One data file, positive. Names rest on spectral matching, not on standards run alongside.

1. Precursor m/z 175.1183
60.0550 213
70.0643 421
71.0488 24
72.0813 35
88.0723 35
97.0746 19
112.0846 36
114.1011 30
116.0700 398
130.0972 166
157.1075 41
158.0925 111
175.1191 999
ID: Putatively Arginine (C6H14N4O2, [M+H]+): N=C(N)NCCCC(N)C(=O)O. Class: Organic acids and derivatives / Carboxylic acids and derivatives. Retention 26 s.
Peak assignments: m/z 70.0643 C4H8N+; m/z 71.0488 C4H7O+; m/z 72.0813 C4H10N+; m/z 97.0746 C5H9N2+ (loss of CH6N2O2); m/z 114.1011 C5H12N3+ (loss of CH3NO2); m/z 116.0700 C5H10NO2+ (loss of CH5N3); m/z 130.0972 C5H12N3O+ (loss of CH3NO); m/z 157.1075 C6H13N4O+ (loss of H2O); m/z 158.0925 C6H12N3O2+ (loss of NH3); m/z 175.1191 C6H15N4O2+ (precursor)

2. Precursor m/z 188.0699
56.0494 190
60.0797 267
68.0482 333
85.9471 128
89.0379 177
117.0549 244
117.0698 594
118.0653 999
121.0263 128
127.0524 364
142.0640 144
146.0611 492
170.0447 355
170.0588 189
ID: Composition C11H10NO2+; not identified further. Retention 42 s.
Peak assignments: m/z 56.0494 C3H6N+; m/z 68.0482 C4H6N+; m/z 89.0379 C7H5+ (loss of C4H5NO2); m/z 117.0698 C9H9+ (loss of C2HNO2); m/z 118.0653 C8H8N+ (loss of C3H2O2); m/z 127.0524 C10H7+ (loss of CH3NO2); m/z 142.0640 C10H8N+ (loss of CH2O2); m/z 170.0588 C11H8NO+ (loss of H2O)

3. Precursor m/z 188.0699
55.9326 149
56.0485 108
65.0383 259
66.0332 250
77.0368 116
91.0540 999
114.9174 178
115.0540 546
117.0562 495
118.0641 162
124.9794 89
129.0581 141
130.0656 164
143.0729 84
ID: Composition C11H10NO2+; not identified further. Retention 42 s.
Peak assignments: m/z 56.0485 C3H6N+; m/z 65.0383 C5H5+; m/z 66.0332 C4H4N+; m/z 91.0540 C7H7+ (loss of C4H3NO2); m/z 115.0540 C9H7+ (loss of C2H3NO2); m/z 117.0562 C8H7N+•; m/z 118.0641 C8H8N+ (loss of C3H2O2); m/z 130.0656 C9H8N+ (loss of C2H2O2)

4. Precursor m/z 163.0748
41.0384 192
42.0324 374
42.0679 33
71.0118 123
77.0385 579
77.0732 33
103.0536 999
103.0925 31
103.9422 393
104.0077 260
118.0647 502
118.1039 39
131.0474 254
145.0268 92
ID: C10H11O2+; most likely C10H10O2 as [M+H]+. No structure assigned. Retention 42 s.
Chance of each structure for C10H10O2 [M+H]+: 2-Methoxy-4-allylidene-2,5-cyclohexadiene-1-one, C=CC=C1C=CC(=O)C(OC)=C1 (6%); Methylcinnamate, COC(=O)C=Cc1ccccc1 (4%); none of these (90%)
Peak assignments: m/z 41.0384 C3H5+; m/z 71.0118 C3H3O2+ (loss of C7H8); m/z 77.0385 C6H5+ (loss of C4H6O2); m/z 103.0536 C8H7+ (loss of C2H4O2); m/z 131.0474 C9H7O+ (loss of CH4O)

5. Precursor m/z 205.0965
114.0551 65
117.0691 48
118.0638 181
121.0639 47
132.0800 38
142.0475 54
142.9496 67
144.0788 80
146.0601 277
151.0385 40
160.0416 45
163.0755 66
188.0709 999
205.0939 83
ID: Level 3: C11H12N2O2 | [M+H]+ | Tryptophan or isomer | NC(Cc1c[nH]c2ccccc12)C(=O)O The isomer O=C(O)CNCc1c[nH]c2ccccc12 fits about as well. Class: Organoheterocyclic compounds / Indoles and derivatives. Retention 43 s.
Peak assignments: m/z 118.0638 C8H8N+ (loss of C3H5NO2); m/z 132.0800 C9H10N+ (loss of C2H3NO2); m/z 146.0601 C9H8NO+ (loss of C2H5NO); m/z 188.0709 C11H10NO2+ (loss of NH3); m/z 205.0939 C11H13N2O2+ (precursor)

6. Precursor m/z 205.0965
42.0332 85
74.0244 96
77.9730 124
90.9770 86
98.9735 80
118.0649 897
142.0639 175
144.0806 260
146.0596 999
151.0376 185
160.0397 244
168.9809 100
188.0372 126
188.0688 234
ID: C11H13N2O2+; most likely C11H12N2O2 as [M+H]+. No structure assigned. Retention 43 s.
Chance of each structure for C11H12N2O2 [M+H]+: Tryptophan, NC(Cc1c[nH]c2ccccc12)C(=O)O (10%); none of these (90%)
Peak assignments: m/z 42.0332 C2H4N+; m/z 74.0244 C2H4NO2+; m/z 118.0649 C8H8N+ (loss of C3H5NO2); m/z 142.0639 C10H8N+ (loss of CH5NO2); m/z 144.0806 C10H10N+ (loss of CH3NO2); m/z 146.0596 C9H8NO+ (loss of C2H5NO); m/z 160.0397 C9H6NO2+ (loss of C2H7N); m/z 188.0688 C11H10NO2+ (loss of NH3)

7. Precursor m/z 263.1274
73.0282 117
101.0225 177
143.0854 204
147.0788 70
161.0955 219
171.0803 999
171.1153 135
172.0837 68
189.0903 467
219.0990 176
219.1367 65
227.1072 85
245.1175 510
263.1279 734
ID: Composition C15H19O4+; not identified further. Retention 50 s.
Peak assignments: m/z 73.0282 C3H5O2+; m/z 101.0225 C4H5O3+; m/z 143.0854 C11H11+; m/z 147.0788 C10H11O+; m/z 161.0955 C11H13O+; m/z 171.0803 C12H11O+ (loss of C3H8O3); m/z 171.1153 C13H15+ (loss of C2H4O4); m/z 189.0903 C12H13O2+ (loss of C3H6O2); m/z 219.0990 C13H15O3+ (loss of C2H4O); m/z 219.1367 C14H19O2+ (loss of CO2); m/z 227.1072 C15H15O2+ (loss of 2 H2O); m/z 245.1175 C15H17O3+ (loss of H2O); m/z 263.1279 C15H19O4+ (precursor)

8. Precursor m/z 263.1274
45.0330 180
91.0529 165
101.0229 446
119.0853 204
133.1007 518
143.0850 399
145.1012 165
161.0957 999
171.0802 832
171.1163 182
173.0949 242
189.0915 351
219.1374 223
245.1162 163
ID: Composition C15H19O4+; not identified further. Retention 50 s.
Peak assignments: m/z 45.0330 C2H5O+; m/z 91.0529 C7H7+; m/z 101.0229 C4H5O3+; m/z 119.0853 C9H11+; m/z 133.1007 C10H13+; m/z 143.0850 C11H11+; m/z 145.1012 C11H13+; m/z 161.0957 C11H13O+; m/z 171.0802 C12H11O+ (loss of C3H8O3); m/z 171.1163 C13H15+ (loss of C2H4O4); m/z 173.0949 C12H13O+ (loss of C3H6O3); m/z 189.0915 C12H13O2+ (loss of C3H6O2); m/z 219.1374 C14H19O2+ (loss of CO2); m/z 245.1162 C15H17O3+ (loss of H2O)

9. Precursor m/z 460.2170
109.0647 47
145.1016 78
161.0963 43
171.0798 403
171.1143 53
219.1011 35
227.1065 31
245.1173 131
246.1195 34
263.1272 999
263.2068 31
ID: C21H34NO10+; most likely C21H30O10 as [M+NH4]+. No structure assigned. Retention 51 s.
Peak assignments: m/z 109.0647 C7H9O+; m/z 145.1016 C11H13+; m/z 161.0963 C11H13O+; m/z 171.0798 C12H11O+; m/z 245.1173 C15H17O3+; m/z 263.1272 C15H19O4+

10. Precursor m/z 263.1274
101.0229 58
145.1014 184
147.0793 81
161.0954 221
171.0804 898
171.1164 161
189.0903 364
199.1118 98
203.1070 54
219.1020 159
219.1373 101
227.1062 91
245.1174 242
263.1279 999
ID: Composition C15H19O4+; not identified further. Retention 52 s.
Peak assignments: m/z 101.0229 C4H5O3+; m/z 145.1014 C11H13+; m/z 147.0793 C10H11O+; m/z 161.0954 C11H13O+; m/z 171.0804 C12H11O+ (loss of C3H8O3); m/z 171.1164 C13H15+ (loss of C2H4O4); m/z 189.0903 C12H13O2+ (loss of C3H6O2); m/z 199.1118 C14H15O+ (loss of CH2O2 + H2O); m/z 203.1070 C13H15O2+ (loss of C2H4O2); m/z 219.1020 C13H15O3+ (loss of C2H4O); m/z 219.1373 C14H19O2+ (loss of CO2); m/z 227.1062 C15H15O2+ (loss of 2 H2O); m/z 245.1174 C15H17O3+ (loss of H2O); m/z 263.1279 C15H19O4+ (precursor)

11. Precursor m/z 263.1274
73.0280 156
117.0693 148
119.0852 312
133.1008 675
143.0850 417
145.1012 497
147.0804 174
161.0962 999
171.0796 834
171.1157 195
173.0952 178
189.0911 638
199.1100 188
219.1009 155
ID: Composition C15H19O4+; not identified further. Retention 52 s.
Peak assignments: m/z 73.0280 C3H5O2+; m/z 117.0693 C9H9+; m/z 119.0852 C9H11+; m/z 133.1008 C10H13+; m/z 143.0850 C11H11+; m/z 145.1012 C11H13+; m/z 147.0804 C10H11O+; m/z 161.0962 C11H13O+; m/z 171.0796 C12H11O+ (loss of C3H8O3); m/z 171.1157 C13H15+ (loss of C2H4O4); m/z 173.0952 C12H13O+ (loss of C3H6O3); m/z 189.0911 C12H13O2+ (loss of C3H6O2); m/z 199.1100 C14H15O+ (loss of CH2O2 + H2O); m/z 219.1009 C13H15O3+ (loss of C2H4O)

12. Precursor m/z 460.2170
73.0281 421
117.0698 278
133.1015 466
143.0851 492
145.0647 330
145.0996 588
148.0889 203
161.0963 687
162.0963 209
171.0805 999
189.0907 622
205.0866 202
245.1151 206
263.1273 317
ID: Composition C21H34NO10+; not identified further. Retention 53 s.
Peak assignments: m/z 73.0281 C3H5O2+; m/z 117.0698 C9H9+; m/z 133.1015 C10H13+; m/z 143.0851 C11H11+; m/z 145.0647 C10H9O+; m/z 145.0996 C11H13+; m/z 161.0963 C11H13O+; m/z 171.0805 C12H11O+; m/z 189.0907 C12H13O2+; m/z 205.0866 C15H11N+•; m/z 245.1151 C15H17O3+; m/z 263.1273 C15H19O4+

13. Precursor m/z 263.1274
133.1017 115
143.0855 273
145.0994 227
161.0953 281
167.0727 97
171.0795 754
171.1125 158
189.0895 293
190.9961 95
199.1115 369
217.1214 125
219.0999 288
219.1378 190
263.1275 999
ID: Composition C15H19O4+; not identified further. Retention 54 s.
Peak assignments: m/z 133.1017 C10H13+; m/z 143.0855 C11H11+; m/z 145.0994 C11H13+; m/z 161.0953 C11H13O+; m/z 171.0795 C12H11O+ (loss of C3H8O3); m/z 189.0895 C12H13O2+ (loss of C3H6O2); m/z 199.1115 C14H15O+ (loss of CH2O2 + H2O); m/z 217.1214 C14H17O2+ (loss of CH2O2); m/z 219.0999 C13H15O3+ (loss of C2H4O); m/z 219.1378 C14H19O2+ (loss of CO2); m/z 263.1275 C15H19O4+ (precursor)

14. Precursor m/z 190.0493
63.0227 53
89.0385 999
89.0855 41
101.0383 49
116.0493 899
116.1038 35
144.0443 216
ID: [M+H]+ of Kynurenic acid (C10H7NO3); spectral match. O=C(O)c1cc(=O)c2ccccc2[nH]1. Compound class: Organoheterocyclic compounds / Quinolines and derivatives. Retention 73 s.
Peak assignments: m/z 63.0227 C5H3+; m/z 89.0385 C7H5+; m/z 101.0383 C8H5+ (loss of C2H3NO3); m/z 116.0493 C8H6N+ (loss of C2H2O3); m/z 144.0443 C9H6NO+ (loss of CH2O2)

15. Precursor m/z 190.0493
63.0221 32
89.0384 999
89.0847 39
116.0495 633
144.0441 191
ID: Level 2: Kynurenic acid | C10H7NO3 | [M+H]+ | O=C(O)c1cc(=O)c2ccccc2[nH]1. Class: Organoheterocyclic compounds / Quinolines and derivatives. Retention 75 s.
Peak assignments: m/z 63.0221 C5H3+; m/z 89.0384 C7H5+; m/z 116.0495 C8H6N+ (loss of C2H2O3); m/z 144.0441 C9H6NO+ (loss of CH2O2)

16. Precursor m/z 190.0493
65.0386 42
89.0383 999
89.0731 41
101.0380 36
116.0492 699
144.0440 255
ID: Putatively Kynurenic acid (C10H7NO3, [M+H]+): O=C(O)c1cc(=O)c2ccccc2[nH]1. Compound class: Organoheterocyclic compounds / Quinolines and derivatives. Retention 77 s.
Peak assignments: m/z 65.0386 C5H5+; m/z 89.0383 C7H5+; m/z 101.0380 C8H5+ (loss of C2H3NO3); m/z 116.0492 C8H6N+ (loss of C2H2O3); m/z 144.0440 C9H6NO+ (loss of CH2O2)

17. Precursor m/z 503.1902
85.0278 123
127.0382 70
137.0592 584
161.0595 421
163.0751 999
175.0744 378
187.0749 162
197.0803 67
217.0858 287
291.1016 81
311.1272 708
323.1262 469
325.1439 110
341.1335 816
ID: Composition C26H31O10+; not identified further. Retention 82 s.
Peak assignments: m/z 85.0278 C4H5O2+; m/z 127.0382 C6H7O3+; m/z 137.0592 C8H9O2+; m/z 161.0595 C10H9O2+; m/z 163.0751 C10H11O2+; m/z 175.0744 C11H11O2+; m/z 187.0749 C12H11O2+; m/z 197.0803 C10H13O4+; m/z 217.0858 C13H13O3+; m/z 291.1016 C19H15O3+; m/z 311.1272 C19H19O4+; m/z 323.1262 C20H19O4+; m/z 325.1439 C20H21O4+

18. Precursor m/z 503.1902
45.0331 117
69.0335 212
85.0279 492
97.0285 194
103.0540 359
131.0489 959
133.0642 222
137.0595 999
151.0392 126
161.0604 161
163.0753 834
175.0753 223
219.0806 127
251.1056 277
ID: Composition C26H31O10+; not identified further. Retention 82 s.
Peak assignments: m/z 45.0331 C2H5O+; m/z 69.0335 C4H5O+; m/z 85.0279 C4H5O2+; m/z 97.0285 C5H5O2+; m/z 103.0540 C8H7+; m/z 131.0489 C9H7O+; m/z 133.0642 C9H9O+; m/z 137.0595 C8H9O2+; m/z 151.0392 C8H7O3+; m/z 163.0753 C10H11O2+; m/z 175.0753 C11H11O2+; m/z 219.0806 C16H11O+; m/z 251.1056 C17H15O2+

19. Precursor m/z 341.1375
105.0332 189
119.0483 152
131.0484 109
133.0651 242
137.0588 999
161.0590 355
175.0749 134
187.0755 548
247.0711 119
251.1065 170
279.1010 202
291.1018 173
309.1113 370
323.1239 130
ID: Composition C20H21O5+; not identified further. May be an in-source fragment. Retention 82 s.
Peak assignments: m/z 105.0332 C7H5O+; m/z 119.0483 C8H7O+; m/z 131.0484 C9H7O+; m/z 133.0651 C9H9O+; m/z 137.0588 C8H9O2+; m/z 161.0590 C10H9O2+; m/z 175.0749 C11H11O2+; m/z 187.0755 C12H11O2+; m/z 251.1065 C17H15O2+ (loss of C3H6O3); m/z 279.1010 C18H15O3+ (loss of C2H6O2); m/z 291.1018 C19H15O3+ (loss of CH6O2); m/z 309.1113 C19H17O4+ (loss of CH4O); m/z 323.1239 C20H19O4+ (loss of H2O)

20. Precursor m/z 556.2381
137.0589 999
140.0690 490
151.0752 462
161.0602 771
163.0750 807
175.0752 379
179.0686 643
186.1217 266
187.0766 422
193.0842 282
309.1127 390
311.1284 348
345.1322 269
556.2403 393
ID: Composition C26H38NO12+; not identified further. Retention 84 s.
Peak assignments: m/z 137.0589 C8H9O2+; m/z 151.0752 C9H11O2+; m/z 163.0750 C10H11O2+; m/z 175.0752 C11H11O2+; m/z 179.0686 C10H11O3+; m/z 193.0842 C11H13O3+; m/z 345.1322 C19H21O6+; m/z 556.2403 C26H38NO12+ (precursor)

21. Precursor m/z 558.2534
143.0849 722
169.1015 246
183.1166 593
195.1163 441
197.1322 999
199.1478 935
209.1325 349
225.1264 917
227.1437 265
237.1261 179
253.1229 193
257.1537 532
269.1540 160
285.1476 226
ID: C26H40NO12+; most likely C26H36O12 as [M+NH4]+. No structure assigned. Retention 87 s.
Peak assignments: m/z 143.0849 C11H11+; m/z 169.1015 C13H13+; m/z 183.1166 C14H15+; m/z 195.1163 C15H15+; m/z 197.1322 C15H17+; m/z 199.1478 C15H19+; m/z 209.1325 C16H17+; m/z 225.1264 C16H17O+; m/z 227.1437 C16H19O+; m/z 237.1261 C17H17O+; m/z 253.1229 C17H17O2+; m/z 257.1537 C17H21O2+; m/z 269.1540 C18H21O2+; m/z 285.1476 C18H21O3+

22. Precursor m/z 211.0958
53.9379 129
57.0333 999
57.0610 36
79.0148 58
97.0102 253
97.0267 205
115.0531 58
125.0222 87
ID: Composition C11H15O4+; not identified further. Retention 88 s.
Chance of each structure for C11H14O4 [M+H]+: Propiosyringone, CCC(=O)c1cc(OC)c(O)c(OC)c1 (13%); none of these (87%)
Peak assignments: m/z 57.0333 C3H5O+; m/z 115.0531 C9H7+ (loss of C2H8O4); m/z 125.0222 C6H5O3+ (loss of C5H10O)

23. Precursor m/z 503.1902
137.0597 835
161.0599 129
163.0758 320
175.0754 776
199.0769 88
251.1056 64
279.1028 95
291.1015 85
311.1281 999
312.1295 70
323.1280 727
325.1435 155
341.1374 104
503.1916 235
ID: Composition C26H31O10+; not identified further. Retention 88 s.
Peak assignments: m/z 137.0597 C8H9O2+; m/z 161.0599 C10H9O2+; m/z 163.0758 C10H11O2+; m/z 175.0754 C11H11O2+; m/z 251.1056 C17H15O2+; m/z 291.1015 C19H15O3+; m/z 311.1281 C19H19O4+; m/z 323.1280 C20H19O4+; m/z 325.1435 C20H21O4+; m/z 341.1374 C20H21O5+; m/z 503.1916 C26H31O10+ (precursor)

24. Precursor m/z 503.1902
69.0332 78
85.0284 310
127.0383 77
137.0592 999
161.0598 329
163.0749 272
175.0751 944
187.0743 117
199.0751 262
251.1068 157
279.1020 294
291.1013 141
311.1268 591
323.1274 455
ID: Composition C26H31O10+; not identified further. Retention 88 s.
Peak assignments: m/z 69.0332 C4H5O+; m/z 85.0284 C4H5O2+; m/z 127.0383 C6H7O3+; m/z 137.0592 C8H9O2+; m/z 161.0598 C10H9O2+; m/z 163.0749 C10H11O2+; m/z 175.0751 C11H11O2+; m/z 187.0743 C12H11O2+; m/z 199.0751 C13H11O2+; m/z 251.1068 C17H15O2+; m/z 279.1020 C18H15O3+; m/z 291.1013 C19H15O3+; m/z 311.1268 C19H19O4+; m/z 323.1274 C20H19O4+

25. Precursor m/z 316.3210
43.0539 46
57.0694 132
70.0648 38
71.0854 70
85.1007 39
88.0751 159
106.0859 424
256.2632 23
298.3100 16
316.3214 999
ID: Composition C19H42NO2+; not identified further. Retention 103 s.
Peak assignments: m/z 43.0539 C3H7+; m/z 57.0694 C4H9+; m/z 71.0854 C5H11+; m/z 85.1007 C6H13+; m/z 256.2632 C16H34NO+ (loss of C3H8O); m/z 316.3214 C19H42NO2+ (precursor)

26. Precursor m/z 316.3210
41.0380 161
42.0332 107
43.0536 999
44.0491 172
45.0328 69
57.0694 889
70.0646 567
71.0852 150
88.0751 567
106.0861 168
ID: C19H42NO2+; most likely C19H41NO2 as [M+H]+. No structure assigned. Class: Organonitrogen compounds. Retention 103 s.
Chance of each structure for C19H41NO2 [M+H]+: 2-[2-hydroxyethyl(pentadecyl)amino]ethanol, CCCCCCCCCCCCCCCN(CCO)CCO (44%); 2-[2-hydroxyethyl(13-methyltetradecyl)amino]ethanol, CC(C)CCCCCCCCCCCCN(CCO)CCO (4%); none of these (52%)
Peak assignments: m/z 41.0380 C3H5+; m/z 42.0332 C2H4N+; m/z 43.0536 C3H7+; m/z 44.0491 C2H6N+; m/z 45.0328 C2H5O+; m/z 57.0694 C4H9+; m/z 70.0646 C4H8N+; m/z 71.0852 C5H11+; m/z 88.0751 C4H10NO+; m/z 106.0861 C4H12NO2+

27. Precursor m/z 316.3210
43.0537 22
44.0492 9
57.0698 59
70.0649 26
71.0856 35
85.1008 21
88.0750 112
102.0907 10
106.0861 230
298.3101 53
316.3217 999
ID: Composition C19H42NO2+; not identified further. Retention 105 s.
Peak assignments: m/z 43.0537 C3H7+; m/z 57.0698 C4H9+; m/z 71.0856 C5H11+; m/z 85.1008 C6H13+; m/z 298.3101 C19H40NO+ (loss of H2O); m/z 316.3217 C19H42NO2+ (precursor)

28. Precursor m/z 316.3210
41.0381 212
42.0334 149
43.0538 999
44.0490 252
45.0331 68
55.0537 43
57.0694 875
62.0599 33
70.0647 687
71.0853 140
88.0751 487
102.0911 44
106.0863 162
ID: C19H42NO2+; most likely C19H41NO2 as [M+H]+. No structure assigned. Class: Organonitrogen compounds. Retention 105 s.
Chance of each structure for C19H41NO2 [M+H]+: 2-[2-hydroxyethyl(pentadecyl)amino]ethanol, CCCCCCCCCCCCCCCN(CCO)CCO (44%); 2-[2-hydroxyethyl(13-methyltetradecyl)amino]ethanol, CC(C)CCCCCCCCCCCCN(CCO)CCO (4%); none of these (52%)
Peak assignments: m/z 41.0381 C3H5+; m/z 42.0334 C2H4N+; m/z 43.0538 C3H7+; m/z 44.0490 C2H6N+; m/z 45.0331 C2H5O+; m/z 55.0537 C4H7+; m/z 57.0694 C4H9+; m/z 70.0647 C4H8N+; m/z 71.0853 C5H11+; m/z 88.0751 C4H10NO+; m/z 102.0911 C5H12NO+; m/z 106.0863 C4H12NO2+

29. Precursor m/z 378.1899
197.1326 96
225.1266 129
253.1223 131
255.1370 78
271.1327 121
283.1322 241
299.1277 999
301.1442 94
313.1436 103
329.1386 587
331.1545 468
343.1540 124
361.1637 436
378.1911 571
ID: C20H28NO6+; most likely C20H24O6 as [M+NH4]+. No structure assigned. Retention 108 s.
Peak assignments: m/z 197.1326 C15H17+; m/z 225.1266 C16H17O+; m/z 253.1223 C17H17O2+; m/z 255.1370 C17H19O2+; m/z 271.1327 C17H19O3+; m/z 283.1322 C18H19O3+ (loss of C2H9NO3); m/z 299.1277 C18H19O4+ (loss of C2H9NO2); m/z 301.1442 C18H21O4+ (loss of C2H7NO2); m/z 313.1436 C19H21O4+ (loss of CH7NO2); m/z 329.1386 C19H21O5+ (loss of CH7NO); m/z 331.1545 C19H23O5+ (loss of CH5NO); m/z 343.1540 C20H23O5+ (loss of H2O + NH3); m/z 361.1637 C20H25O6+ (loss of NH3); m/z 378.1911 C20H28NO6+ (precursor)

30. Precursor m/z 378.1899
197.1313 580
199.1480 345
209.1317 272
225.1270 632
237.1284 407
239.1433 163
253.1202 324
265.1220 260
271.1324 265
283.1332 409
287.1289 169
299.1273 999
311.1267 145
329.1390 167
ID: C20H28NO6+; most likely C20H24O6 as [M+NH4]+. No structure assigned. Retention 110 s.
Peak assignments: m/z 197.1313 C15H17+; m/z 199.1480 C15H19+; m/z 209.1317 C16H17+; m/z 225.1270 C16H17O+; m/z 239.1433 C17H19O+; m/z 253.1202 C17H17O2+; m/z 265.1220 C18H17O2+; m/z 271.1324 C17H19O3+; m/z 283.1332 C18H19O3+ (loss of C2H9NO3); m/z 287.1289 C20H17NO+•; m/z 299.1273 C18H19O4+ (loss of C2H9NO2); m/z 311.1267 C19H19O4+ (loss of CH9NO2); m/z 329.1390 C19H21O5+ (loss of CH7NO)

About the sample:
Species: Thapsia garganica
Preparation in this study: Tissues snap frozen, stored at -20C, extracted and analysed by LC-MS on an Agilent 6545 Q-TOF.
Title: Thapsia Chemical Defense
